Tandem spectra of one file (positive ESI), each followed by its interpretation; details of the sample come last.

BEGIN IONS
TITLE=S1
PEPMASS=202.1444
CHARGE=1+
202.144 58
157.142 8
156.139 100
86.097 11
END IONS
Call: Likely formula C10H19NO3 ([M+H]+, ion C10H20NO3+). Class: Carboxylic acids and derivatives. RT 0.5 min.
Fragment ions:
  86.097: C5H12N+
  156.139: C9H18NO+
  202.144: precursor
Chance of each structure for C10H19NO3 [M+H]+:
  8% CC(=O)C(C)NC(CC(C)C)C(=O)O (in silico)
  7% CCC(C)C(NC(C)C(C)=O)C(=O)O (in silico)
  85% none of these

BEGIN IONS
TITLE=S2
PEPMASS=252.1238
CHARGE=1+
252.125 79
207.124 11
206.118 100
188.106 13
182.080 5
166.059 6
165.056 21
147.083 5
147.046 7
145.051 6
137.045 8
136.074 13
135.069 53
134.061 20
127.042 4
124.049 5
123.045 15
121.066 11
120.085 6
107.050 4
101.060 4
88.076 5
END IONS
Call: Likely formula C13H17NO4 ([M+H]+, ion C13H18NO4+). Class: Carboxylic acids and derivatives. RT 0.5 min.
Fragment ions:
  88.076: C4H10NO+
  101.060: C5H9O2+
  121.066: C8H9O+
  123.045: C7H7O2+
  134.061: C8H8NO+
  135.069: C8H9NO+•
  145.051: C6H9O4+
  165.056: C9H9O3+
  206.118: C12H16NO2+
  252.125: precursor
Chance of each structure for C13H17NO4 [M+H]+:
  17% CC(=O)C(C)NC(Cc1ccc(O)cc1)C(=O)O (in silico)
  3% CC(C)(C=O)NC(Cc1ccc(O)cc1)C(=O)O (in silico)
  80% none of these

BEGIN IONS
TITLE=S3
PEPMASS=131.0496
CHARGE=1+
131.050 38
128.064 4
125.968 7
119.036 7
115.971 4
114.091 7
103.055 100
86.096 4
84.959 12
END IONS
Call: Composition C9H7O+; not identified further. RT 0.6 min.
Fragment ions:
  103.055: C8H7+
  131.050: precursor
Chance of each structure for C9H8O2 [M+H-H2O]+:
  30% Cinnamic acid, O=C(O)C=Cc1ccccc1
  70% none of these

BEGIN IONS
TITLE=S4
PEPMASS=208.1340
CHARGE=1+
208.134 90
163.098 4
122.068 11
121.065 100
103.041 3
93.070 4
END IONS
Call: Composition C12H18NO2+; not identified further. RT 0.6 min.
Fragment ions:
  121.065: C8H9O+
  208.134: precursor

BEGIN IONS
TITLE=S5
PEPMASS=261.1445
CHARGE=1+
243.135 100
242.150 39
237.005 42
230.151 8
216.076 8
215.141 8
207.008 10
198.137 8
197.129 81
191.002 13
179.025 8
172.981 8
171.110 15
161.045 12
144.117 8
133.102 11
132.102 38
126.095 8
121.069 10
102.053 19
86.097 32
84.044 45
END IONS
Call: Likely formula C11H20N2O5 ([M+H]+, ion C11H21N2O5+). Class: Carboxylic acids and derivatives. RT 0.9 min.
Fragment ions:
  84.044: C4H6NO+
  86.097: C5H12N+
  132.102: C6H14NO2+
  133.102: C10H13+
  161.045: C6H9O5+
  197.129: C10H17N2O2+
  243.135: C11H19N2O4+
Chance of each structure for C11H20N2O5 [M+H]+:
  17% Glu-Leu, CC(C)CC(NC(=O)C(N)CCC(=O)O)C(=O)O
  14% glutamylisoleucine, CCC(C)C(NC(=O)C(N)CCC(=O)O)C(=O)O
  5% gamma-Glutamylleucine, CC(C)CC(NC(=O)CCC(N)C(=O)O)C(=O)O
  64% none of these

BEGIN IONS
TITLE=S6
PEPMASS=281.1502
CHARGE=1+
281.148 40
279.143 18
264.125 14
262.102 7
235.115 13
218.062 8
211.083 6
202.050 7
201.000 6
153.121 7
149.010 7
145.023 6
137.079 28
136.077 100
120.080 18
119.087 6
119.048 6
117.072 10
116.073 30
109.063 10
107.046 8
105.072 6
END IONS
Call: Likely formula C14H20N2O4 ([M+H]+, ion C14H21N2O4+). Class: Carboxylic acids and derivatives. RT 0.9 min.
Fragment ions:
  107.046: C2H7N2O3+
  119.087: C9H11+
  136.077: C8H10NO+
  264.125: C14H18NO4+
  281.148: precursor
Chance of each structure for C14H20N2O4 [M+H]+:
  12% Tyrosyl-Valine, CC(C)C(NC(=O)C(N)Cc1ccc(O)cc1)C(=O)O
  8% CCCC(NC(=O)C(N)Cc1ccc(O)cc1)C(=O)O (in silico)
  80% none of these

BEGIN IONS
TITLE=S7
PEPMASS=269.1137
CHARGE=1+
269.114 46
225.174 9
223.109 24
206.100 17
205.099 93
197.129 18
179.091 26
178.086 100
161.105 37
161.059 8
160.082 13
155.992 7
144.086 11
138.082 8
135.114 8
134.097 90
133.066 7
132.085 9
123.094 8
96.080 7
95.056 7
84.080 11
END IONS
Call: Likely formula C12H16N2O5 ([M+H]+, ion C12H17N2O5+). Class: Carboxylic acids and derivatives. RT 2.1 min.
Fragment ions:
  134.097: C9H12N+
  178.086: C10H12NO2+
  197.129: C10H17N2O2+
  205.099: C11H13N2O2+
  223.109: C11H15N2O3+
  269.114: precursor
Chance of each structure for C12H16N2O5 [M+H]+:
  18% NC(CCCCn1c(C=O)ccc1C(=O)O)C(=O)O (in silico)
  82% none of these

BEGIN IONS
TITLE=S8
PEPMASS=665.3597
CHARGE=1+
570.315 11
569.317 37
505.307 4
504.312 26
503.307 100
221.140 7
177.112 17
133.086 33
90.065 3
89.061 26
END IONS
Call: Likely formula C28H56O17 ([M+H]+, ion C28H57O17+). RT 2.6 min.
Fragment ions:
  89.061: C4H9O2+
  133.086: C6H13O3+
  177.112: C8H17O4+
  503.307: C22H47O12+
  569.317: C26H49O13+
Chance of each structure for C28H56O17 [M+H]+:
  22% OCCOCCOCCOCCOCCOCCOCCOCCOCCOCCOCCOC1OC(CO)C(O)C(O)C1O (in silico)
  78% none of these

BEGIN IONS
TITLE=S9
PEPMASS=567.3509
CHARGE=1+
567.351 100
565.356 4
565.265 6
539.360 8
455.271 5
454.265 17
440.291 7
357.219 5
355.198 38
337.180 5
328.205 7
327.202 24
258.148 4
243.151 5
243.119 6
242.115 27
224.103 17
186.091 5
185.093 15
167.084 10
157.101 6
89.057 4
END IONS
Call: Likely formula C27H46N6O7 ([M+H]+, ion C27H47N6O7+). Class: Carboxylic acids and derivatives. RT 3.7 min.
Fragment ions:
  157.101: C12H13+
  185.093: C8H13N2O3+
  224.103: C10H14N3O3+
  242.115: C10H16N3O4+
  243.151: C15H19N2O+
  327.202: C15H27N4O4+
  355.198: C16H27N4O5+
  357.219: C21H29N2O3+
  440.291: C26H38N3O3+
  454.265: C21H36N5O6+
  539.360: C26H47N6O6+
  567.351: precursor
Chance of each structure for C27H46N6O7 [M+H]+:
  9% Cyclo(glycylleucylvalylleucylprolylseryl), CC(C)CC1N=C(O)C(C(C)C)N=C(O)C(CC(C)C)N=C(O)CN=C(O)C(CO)N=C(O)C2CCCN2C1=O
  6% CCC(C)C1NC(=O)CNC(=O)C(CO)NC(=O)C2CCCN2C(=O)C(C(C)CC)NC(=O)C(C(C)C)NC1=O (in silico)
  85% none of these

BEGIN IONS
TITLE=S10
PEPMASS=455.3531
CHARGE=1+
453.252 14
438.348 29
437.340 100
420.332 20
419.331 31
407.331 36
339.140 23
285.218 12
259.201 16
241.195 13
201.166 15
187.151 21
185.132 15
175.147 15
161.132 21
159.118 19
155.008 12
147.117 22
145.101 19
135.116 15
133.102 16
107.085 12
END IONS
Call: Composition C30H47O3+; not identified further. RT 5.5 min.
Fragment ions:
  107.085: C8H11+
  133.102: C10H13+
  135.116: C10H15+
  147.117: C11H15+
  159.118: C12H15+
  161.132: C12H17+
  185.132: C14H17+
  201.166: C15H21+
  241.195: C18H25+
  407.331: C29H43O+
  419.331: C30H43O+
  437.340: C30H45O2+
  438.348: C30H46O2+•

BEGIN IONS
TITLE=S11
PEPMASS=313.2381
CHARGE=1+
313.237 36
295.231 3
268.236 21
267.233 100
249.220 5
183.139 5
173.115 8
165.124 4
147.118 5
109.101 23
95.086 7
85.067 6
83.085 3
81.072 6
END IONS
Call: Composition C18H33O4+; not identified further. RT 5.6 min.
Fragment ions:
  95.086: C7H11+
  109.101: C8H13+
  147.118: C11H15+
  183.139: C11H19O2+
  267.233: C17H31O2+
  313.237: precursor

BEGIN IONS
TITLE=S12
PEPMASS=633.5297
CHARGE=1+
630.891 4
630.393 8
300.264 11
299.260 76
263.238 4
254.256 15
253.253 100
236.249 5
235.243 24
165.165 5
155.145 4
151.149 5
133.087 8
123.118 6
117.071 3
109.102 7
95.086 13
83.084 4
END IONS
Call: Composition C36H73O8+; not identified further. RT 5.8 min.
Fragment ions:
  95.086: C7H11+
  109.102: C8H13+
  151.149: C11H19+
  165.165: C12H21+
  235.243: C17H31+
  253.253: C17H33O+
  263.238: C18H31O+
  299.260: C18H35O3+

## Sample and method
Organism or sample type: Homo sapiens
Acquired on: maXis
Study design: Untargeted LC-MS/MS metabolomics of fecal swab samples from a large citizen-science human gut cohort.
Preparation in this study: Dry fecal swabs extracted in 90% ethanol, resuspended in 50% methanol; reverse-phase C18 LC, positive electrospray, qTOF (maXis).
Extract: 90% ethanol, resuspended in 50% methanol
Clinical group: healthy
Material: feces
Title: AmericanGut3K dataset
